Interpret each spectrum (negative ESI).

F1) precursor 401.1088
59.0138,2849 C2H3O2-
73.0294,990 C3H5O2-
108.0218,7631 C6H4O2-•
109.0297,6000 C6H5O2-
152.0115,7460 C7H4O4-•
153.0195,2610 C7H5O4-
177.0921,670 C11H13O2-
195.1026,1280 C11H15O3-
239.0923,4641 C12H15O5- (C5H6O6 lost)
401.1085,9999 precursor
Annotation?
Likely formula C17H22O11 ([M-H]-, ion C17H21O11-). Energy setting: 27.5.

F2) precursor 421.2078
59.0138,6938 C2H3O2-
71.0138,5009 C3H3O2-
85.0295,960 C4H5O2-
89.0245,2060 C3H5O3-
101.0245,2350 C4H5O3-
113.0245,1190 C5H5O3-
116.9287,3278
377.1817,9999 C17H29O9- (C2H4O lost)
378.1847,1120
421.2102,5698 precursor
What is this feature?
Likely formula C19H34O10 ([M-H]-, ion C19H33O10-). Energy setting: 27.5.

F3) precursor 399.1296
59.0138,7377 C2H3O2-
71.0139,2500 C3H3O2-
101.0245,2350 C4H5O3-
132.0218,1400
160.0166,7909
161.0455,1440 C6H9O5-
175.0401,9999 C10H7O3-
193.0505,1739 C10H9O4-
251.1136,3220 C10H19O7- (C8H4O3 lost)
399.1287,7538 precursor
What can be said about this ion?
Likely formula C18H24O10 ([M-H]-, ion C18H23O10-). Class: Cinnamic acids and derivatives. Energy setting: 27.5.
Candidates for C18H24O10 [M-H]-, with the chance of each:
- COc1cc(C=CC(=O)OCCOC2OC(CO)C(O)C(O)C2O)ccc1O (in silico) (0.13)
- not listed (0.87)

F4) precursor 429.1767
59.0138,9999 C2H3O2-
71.0138,1200 C3H3O2-
89.0245,1110 C3H5O3-
101.0244,640 C4H5O3-
161.0971,610 C11H13O-
187.1127,960 C13H15O-
223.1338,3579 C13H19O3-
267.1237,2280 C14H19O5- (C6H10O5 lost)
369.1552,2049
429.1727,570 precursor
Annotation?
The ion is C20H29O10-. Energy setting: 27.5.

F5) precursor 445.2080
59.0138,9999 C2H3O2-
71.0138,2010 C3H3O2-
85.0296,470 C4H5O2-
89.0245,3711 C3H5O3-
101.0246,1000 C4H5O3-
113.0244,890 C5H5O3-
119.0350,1310 C4H7O4-
123.0454,750 C7H7O2-
177.0922,580 C11H13O2-
179.0560,1110 C6H11O6-
Identity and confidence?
Likely formula C21H34O10 ([M-H]-, ion C21H33O10-). Class: Prenol lipids. Energy setting: 27.5.
Candidates, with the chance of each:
- CC(C=CC1(O)C(C)(C)CC(OC2OC(CO)C(O)C(O)C2O)CC1(C)O)=CC(=O)O as [M-H]- (0.05)
- CC(=O)C=CC=C1C(C)(C)CC(OC2OC(CO)C(O)C(O)C2O)CC1(C)O as [M+HCOO]- (0.04)
- CC(=CCC(COC1OC(CO)C(O)C(O)C1O)C(C)C(=O)O)CC1CC(C)C(=O)O1 as [M-H]- (0.03)
- not listed (0.88)

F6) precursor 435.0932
59.0138,1360 C2H3O2-
87.0453,450 C4H7O2-
93.0346,3859 C6H5O-
108.0215,400
109.0295,8691 C6H5O2-
137.0245,7499 C7H5O3-
153.0194,9999 C7H5O4-
154.0226,440
297.0616,1190 C13H13O8- (C7H6O3 lost)
435.0938,550 precursor
Which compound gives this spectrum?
Likely formula C20H20O11 ([M-H]-, ion C20H19O11-). Energy setting: 27.5.

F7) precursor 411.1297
59.0138,3391 C2H3O2-
71.0139,1450 C3H3O2-
93.0346,5390 C6H5O-
101.0244,1340 C4H5O3-
119.0504,1240 C8H7O-
137.0245,9999 C7H5O3-
163.0402,1120 C9H7O3-
179.0351,1379 C9H7O4-
367.1395,7157
411.1275,3310 precursor
What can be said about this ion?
Likely formula C19H24O10 ([M-H]-, ion C19H23O10-). Energy setting: 27.5.
Candidates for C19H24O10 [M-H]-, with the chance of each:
- CC1CC(OC2OC(COC(=O)c3ccc(O)cc3)C(O)C(O)C2O)CC(=O)O1 (0.25)
- CC1CC(OC2OC(CO)C(O)C(O)C2OC(=O)c2ccc(O)cc2)CC(=O)O1 (in silico) (0.07)
- not listed (0.68)

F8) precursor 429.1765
59.0138,9999 C2H3O2-
71.0138,1429 C3H3O2-
89.0244,1160 C3H5O3-
101.0244,760 C4H5O3-
107.0503,1230 C7H7O-
113.0247,680 C5H5O3-
161.0973,820 C11H13O-
187.1129,1290 C13H15O-
223.1338,5170 C13H19O3-
267.1237,4980 C14H19O5- (C6H10O5 lost)
Best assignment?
Likely formula C20H30O10 ([M-H]-, ion C20H29O10-). Energy setting: 27.5.

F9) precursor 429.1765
59.0138,9999 C2H3O2-
71.0139,1689 C3H3O2-
73.0295,2099 C3H5O2-
93.0346,1160 C6H5O-
101.0245,1440 C4H5O3-
163.1128,3330 C11H15O-
207.1026,6557 C12H15O3-
223.1338,2839 C13H19O3-
267.1237,1880 C14H19O5- (C6H10O5 lost)
369.1551,1410
Identity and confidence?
The ion is C20H29O10-. Class: Fatty Acyls. Energy setting: 27.5.

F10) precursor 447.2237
59.0138,9999 C2H3O2-
71.0138,1510 C3H3O2-
85.0297,420 C4H5O2-
89.0245,1319 C3H5O3-
101.0245,1090 C4H5O3-
113.0246,730 C5H5O3-
119.0351,700 C4H7O4-
161.0455,720 C6H9O5-
343.1757,820
369.1913,430
Identity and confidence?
The ion is C21H35O10-. Class: Prenol lipids. Energy setting: 27.5.

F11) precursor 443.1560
59.0138,4231 C2H3O2-
71.0138,1839 C3H3O2-
101.0244,980 C4H5O3-
109.0295,770 C6H5O2-
135.0452,1030 C8H7O2-
147.0452,9999 C9H7O2-
153.0195,800 C7H5O4-
161.0607,5297 C10H9O2-
189.0556,1780 C11H9O3-
295.1037,900 C11H19O9- (C9H8O2 lost)
What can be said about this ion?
Likely formula C20H28O11 ([M-H]-, ion C20H27O11-). Class: Fatty Acyls. Energy setting: 27.5.
Candidates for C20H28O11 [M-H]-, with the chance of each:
- O=C(C=Cc1ccccc1)OCC1OC(OCC(O)C(O)C(O)CO)C(O)C(O)C1O (in silico) (0.18)
- not listed (0.82)

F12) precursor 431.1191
59.0138,2440 C2H3O2-
71.0138,530 C3H3O2-
123.0087,630
124.0167,2330 C6H4O3-•
125.0245,5410 C6H5O3-
149.9959,3159
168.0064,6288 C7H4O5-•
169.0138,630 C7H5O5-
371.1700,490
431.1195,9999 precursor
Best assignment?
Likely formula C18H24O12 ([M-H]-, ion C18H23O12-). Energy setting: 27.5.

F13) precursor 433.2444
59.0138,9999 C2H3O2-
71.0139,440 C3H3O2-
373.2228,430
What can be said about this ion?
The ion is C21H37O9-. Energy setting: 27.5.

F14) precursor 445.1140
108.0218,9999 C6H4O2-•
109.0298,2519 C6H5O2-
152.0115,6801 C7H4O4-•
153.0195,2440 C7H5O4-
239.0713,910 C15H11O3-
445.1136,8051 precursor
Best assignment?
Likely formula C22H22O10 ([M-H]-, ion C22H21O10-). Energy setting: 27.5.

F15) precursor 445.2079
59.0138,9999 C2H3O2-
71.0139,2529 C3H3O2-
72.9931,840 C2HO3-
89.0245,3650 C3H5O3-
101.0245,1290 C4H5O3-
113.0246,1240 C5H5O3-
119.0351,1460 C4H7O4-
135.0450,580 C8H7O2-
179.0561,1319 C6H11O6-
197.0458,650 C9H9O5-
Which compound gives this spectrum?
Likely formula C21H34O10 ([M-H]-, ion C21H33O10-). Energy setting: 27.5.
Candidates, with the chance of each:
- CC(C=CC1(O)C(C)(C)CC(OC2OC(CO)C(O)C(O)C2O)CC1(C)O)=CC(=O)O as [M-H]- (0.05)
- CC(=O)C=CC=C1C(C)(C)CC(OC2OC(CO)C(O)C(O)C2O)CC1(C)O as [M+HCOO]- (0.04)
- CC(=CCC(COC1OC(CO)C(O)C(O)C1O)C(C)C(=O)O)CC1CC(C)C(=O)O1 as [M-H]- (0.03)
- not listed (0.88)

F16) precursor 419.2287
59.0138,9809 C2H3O2-
87.0451,9999 C4H7O2-
What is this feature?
The ion is C20H35O9-. Energy setting: 27.5.

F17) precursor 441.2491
59.0138,9999 C2H3O2-
71.0138,590 C3H3O2-
Best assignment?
Likely formula C23H38O8 ([M-H]-, ion C23H37O8-). Energy setting: 27.5.

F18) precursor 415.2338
59.0138,9999 C2H3O2-
71.0138,770 C3H3O2-
73.0295,740 C3H5O2-
101.0245,790 C4H5O3-
149.1337,1319 C11H17-
What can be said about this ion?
The ion is C21H35O8-. Energy setting: 27.5.

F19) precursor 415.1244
59.0138,610 C2H3O2-
85.0295,520 C4H5O2-
108.0218,8910 C6H4O2-•
109.0297,6469 C6H5O2-
152.0115,8110 C7H4O4-•
153.0195,2759 C7H5O4-
315.0714,420
357.0825,1570 C15H17O10- (C3H6O lost)
397.1145,580 C18H21O10- (H2O lost)
415.1245,9999 precursor
What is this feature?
Likely formula C18H24O11 ([M-H]-, ion C18H23O11-). Energy setting: 27.5.

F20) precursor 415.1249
59.0138,1980 C2H3O2-
71.0138,1020 C3H3O2-
72.9931,3149 C2HO3-
108.0218,6308 C6H4O2-•
109.0297,6908 C6H5O2-
117.0559,1639 C5H9O3-
137.0245,1040 C7H5O3-
152.0116,6498 C7H4O4-•
153.0195,5112 C7H5O4-
415.1236,9999 precursor
Best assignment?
Likely formula C18H24O11 ([M-H]-, ion C18H23O11-). Energy setting: 27.5.

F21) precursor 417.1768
59.0138,9999 C2H3O2-
61.9883,550
71.0138,1379 C3H3O2-
73.0294,430 C3H5O2-
89.0246,810 C3H5O3-
101.0245,880 C4H5O3-
113.0245,680 C5H5O3-
133.0296,520 C8H5O2-
135.0452,600 C8H7O2-
137.0244,590 C7H5O3-
What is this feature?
Likely formula C19H30O10 ([M-H]-, ion C19H29O10-). Energy setting: 27.5.

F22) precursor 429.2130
59.0138,9999 C2H3O2-
71.0138,1280 C3H3O2-
89.0245,1510 C3H5O3-
101.0244,670 C4H5O3-
113.0245,610 C5H5O3-
119.0349,660 C4H7O4-
179.0560,400 C6H11O6-
223.1339,840 C13H19O3-
267.1237,710 C14H19O5- (C7H14O4 lost)
Which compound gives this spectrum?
Likely formula C21H34O9 ([M-H]-, ion C21H33O9-). Energy setting: 27.5.

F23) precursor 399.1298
59.0138,2230 C2H3O2-
93.0346,8017 C6H5O-
108.0217,680
109.0295,890 C6H5O2-
137.0245,9999 C7H5O3-
145.0296,3589 C9H5O2-
153.0193,1949 C7H5O4-
267.1235,1410 C14H19O5- (C4H4O5 lost)
355.1388,770
399.1284,890 precursor
What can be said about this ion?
Likely formula C18H24O10 ([M-H]-, ion C18H23O10-). Energy setting: 27.5.

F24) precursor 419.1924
59.0138,9999 C2H3O2-
Identity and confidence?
The ion is C19H31O10-. Energy setting: 27.5.

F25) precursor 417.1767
59.0138,9999 C2H3O2-
61.9883,490
71.0139,1130 C3H3O2-
89.0245,930 C3H5O3-
101.0243,830 C4H5O3-
113.0246,720 C5H5O3-
133.0293,620 C8H5O2-
135.0451,540 C8H7O2-
137.0246,540 C7H5O3-
What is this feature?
Likely formula C19H30O10 ([M-H]-, ion C19H29O10-). Energy setting: 27.5.

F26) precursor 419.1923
59.0138,9999 C2H3O2-
61.9883,1340
71.0138,2190 C3H3O2-
85.0296,790 C4H5O2-
101.0245,1410 C4H5O3-
109.0297,940 C6H5O2-
113.0245,890 C5H5O3-
161.0457,3230 C6H9O5-
161.0973,820 C11H13O-
179.1078,4130 C11H15O2-
Identity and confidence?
The ion is C19H31O10-. Energy setting: 27.5.

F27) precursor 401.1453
59.0138,6738 C2H3O2-
95.0502,760 C6H7O-
109.0659,1010 C7H9O-
135.0818,720 C9H11O-
141.0558,810 C7H9O3-
177.0920,1780 C11H13O2-
195.1027,2480 C11H15O3-
239.0925,9999 C12H15O5- (C6H10O5 lost)
240.0960,1040
341.1237,960
Identity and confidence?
Likely formula C18H26O10 ([M-H]-, ion C18H25O10-). Energy setting: 27.5.

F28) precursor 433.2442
59.0138,9999 C2H3O2-
71.0139,410 C3H3O2-
101.0244,470 C4H5O3-
373.2234,700 C19H33O7- (C2H4O2 lost)
Annotation?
The ion is C21H37O9-. Energy setting: 27.5.

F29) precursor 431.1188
59.0138,3291 C2H3O2-
71.0138,880 C3H3O2-
101.0244,800 C4H5O3-
124.0166,2430 C6H4O3-•
125.0245,5029 C6H5O3-
137.0249,590 C7H5O3-
149.9958,2561
168.0064,5839 C7H4O5-•
371.1694,800
431.1193,9999 precursor
Annotation?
Likely formula C18H24O12 ([M-H]-, ion C18H23O12-). Energy setting: 27.5.

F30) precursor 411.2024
59.0138,9999 C2H3O2-
71.0138,1949 C3H3O2-
73.0295,2430 C3H5O2-
83.0140,600 C4H3O2-
89.0245,740 C3H5O3-
101.0245,2170 C4H5O3-
113.0244,1110 C5H5O3-
137.0973,820 C9H13O-
What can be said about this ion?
Likely formula C21H32O8 ([M-H]-, ion C21H31O8-). Energy setting: 27.5.
Candidates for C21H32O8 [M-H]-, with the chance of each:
- CC(=O)OCC1OC(OC(C)C=CC2C(C)=CC(=O)CC2(C)C)C(O)C(O)C1O (0.29)
- CC(=O)OC1C(OC(C)C=CC2C(C)=CC(=O)CC2(C)C)OC(CO)C(O)C1O (in silico) (0.03)
- not listed (0.68)

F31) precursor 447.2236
59.0138,9999 C2H3O2-
71.0139,860 C3H3O2-
89.0245,1440 C3H5O3-
113.0245,430 C5H5O3-
119.0351,580 C4H7O4-
179.0559,880 C6H11O6-
Annotation?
The ion is C21H35O10-. Class: Prenol lipids. Energy setting: 27.5.

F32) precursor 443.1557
59.0138,9999 C2H3O2-
99.0089,850 C4H3O3-
119.0502,2459 C8H7O-
137.0243,640 C7H5O3-
145.0296,960 C9H5O2-
163.0401,2729 C9H7O3-
179.0712,1450 C10H11O3-
181.0509,710 C9H9O4-
297.0827,760 C10H17O10- (C10H10O lost)
443.1578,660 precursor
Identity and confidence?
Likely formula C20H28O11 ([M-H]-, ion C20H27O11-). Energy setting: 27.5.

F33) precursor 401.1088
59.0138,5541 C2H3O2-
73.0296,1050 C3H5O2-
108.0218,7807 C6H4O2-•
109.0296,6650 C6H5O2-
152.0115,7358 C7H4O4-•
153.0195,3530 C7H5O4-
177.0920,1120 C11H13O2-
195.1026,1730 C11H15O3-
239.0924,6908 C12H15O5- (C5H6O6 lost)
401.1084,9999 precursor
Annotation?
Likely formula C17H22O11 ([M-H]-, ion C17H21O11-). Class: Organooxygen compounds. Energy setting: 27.5.

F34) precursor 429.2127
59.0138,9999 C2H3O2-
71.0139,1319 C3H3O2-
72.9931,1319 C2HO3-
101.0245,860 C4H5O3-
109.0296,1360 C6H5O2-
135.0454,1070 C8H7O2-
153.0194,1350 C7H5O4-
197.0458,1280 C9H9O5-
369.1929,1010 C19H29O7- (C2H4O2 lost)
387.2046,1050
Best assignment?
The ion is C21H33O9-. Energy setting: 27.5.

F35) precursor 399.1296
59.0138,610 C2H3O2-
108.0218,1260 C6H4O2-•
109.0295,9999 C6H5O2-
110.0328,420
152.0116,1460 C7H4O4-•
153.0194,6679 C7H5O4-
399.1294,6869 precursor
Which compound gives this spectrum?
Likely formula C18H24O10 ([M-H]-, ion C18H23O10-). Energy setting: 27.5.

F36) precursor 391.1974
59.0138,9999 C2H3O2-
71.0139,2340 C3H3O2-
73.0295,1220 C3H5O2-
85.0295,1490 C4H5O2-
89.0245,1110 C3H5O3-
101.0244,1269 C4H5O3-
113.0245,2680 C5H5O3-
135.0453,1529 C8H7O2-
187.1341,920 C10H19O3-
349.1866,1440 C16H29O8- (C2H2O lost)
Annotation?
The ion is C18H31O9-. Energy setting: 27.5.

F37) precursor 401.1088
59.0138,2610 C2H3O2-
71.0138,2130 C3H3O2-
75.0087,1750 C2H3O3-
85.0295,2340 C4H5O2-
113.0245,3169 C5H5O3-
135.0453,1780 C8H7O2-
151.0403,1810 C8H7O3-
249.0613,2619 C9H13O8- (C8H8O3 lost)
267.0720,4790 C9H15O9- (C8H6O2 lost)
401.1084,9999 precursor
What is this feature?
The ion is C17H21O11-. Class: Organooxygen compounds. Energy setting: 27.5.

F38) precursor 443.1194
59.0138,700 C2H3O2-
61.9884,600
119.0503,4860 C8H7O-
163.0401,9999 C9H7O3-
164.0434,630
297.0823,470
Annotation?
Likely formula C19H24O12 ([M-H]-, ion C19H23O12-). Energy setting: 27.5.

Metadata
Source given for the study: Perilla frutescens
Mass spectrometer: Q Exactive
Project: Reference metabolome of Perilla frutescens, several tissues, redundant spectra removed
